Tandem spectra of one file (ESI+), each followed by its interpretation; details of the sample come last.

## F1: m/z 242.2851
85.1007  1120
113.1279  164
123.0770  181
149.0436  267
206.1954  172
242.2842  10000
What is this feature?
Ion formula C16H36N+; adduct and structure open. Elutes at 493 s.
Annotated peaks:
  m/z 242.2842 precursor
  m/z 85.1007 C6H13+

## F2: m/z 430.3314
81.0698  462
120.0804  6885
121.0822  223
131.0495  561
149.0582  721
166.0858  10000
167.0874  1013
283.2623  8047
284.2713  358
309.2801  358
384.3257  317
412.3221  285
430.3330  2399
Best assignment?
[M+H]+ of C27H43NO3. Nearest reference: FA 18:1 amide of phenylalanine; the fit is partial. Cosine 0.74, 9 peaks. Elutes at 459 s.
Annotated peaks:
  m/z 430.3330 precursor
  m/z 384.3257 C26H42NO+ loss of CH2O2
  m/z 166.0858 C9H12NO2+
  m/z 149.0582 C9H9O2+
  m/z 120.0804 C8H10N+
  m/z 81.0698 C6H9+

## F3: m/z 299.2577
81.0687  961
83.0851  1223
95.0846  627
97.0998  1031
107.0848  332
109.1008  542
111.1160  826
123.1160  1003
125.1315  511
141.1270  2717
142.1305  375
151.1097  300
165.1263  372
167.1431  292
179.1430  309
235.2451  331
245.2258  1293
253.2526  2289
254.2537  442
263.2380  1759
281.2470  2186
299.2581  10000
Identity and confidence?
Ion formula C18H35O3+; adduct and structure open. Elutes at 398 s.
Annotated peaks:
  m/z 299.2581 precursor
  m/z 281.2470 C18H33O2+ loss of H2O
  m/z 253.2526 C17H33O+ loss of CH2O2
  m/z 245.2258 C18H29+ loss of 3 H2O
  m/z 167.1431 C11H19O+
  m/z 141.1270 C9H17O+
  m/z 125.1315 C9H17+
  m/z 123.1160 C9H15+
  m/z 111.1160 C8H15+
  m/z 109.1008 C8H13+
  m/z 107.0848 C8H11+
  m/z 97.0998 C7H13+
  m/z 95.0846 C7H11+
  m/z 83.0851 C6H11+
  m/z 81.0687 C6H9+

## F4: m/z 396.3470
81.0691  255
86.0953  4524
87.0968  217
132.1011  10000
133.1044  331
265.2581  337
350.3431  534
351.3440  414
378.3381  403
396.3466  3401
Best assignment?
FA 18:1 amide of leucine, C24H45NO3, [M+H]+ (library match). The chain is known only by its carbons and double bonds. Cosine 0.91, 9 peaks. Elutes at 460 s.
Annotated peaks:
  m/z 396.3466 precursor
  m/z 132.1011 C6H14NO2+
  m/z 86.0953 C5H12N+
  m/z 81.0691 C6H9+

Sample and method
Source: Homo sapiens
MS platform: maXis
Study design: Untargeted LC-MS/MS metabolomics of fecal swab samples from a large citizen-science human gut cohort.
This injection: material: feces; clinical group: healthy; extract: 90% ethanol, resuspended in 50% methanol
Project: AmericanGut3K dataset
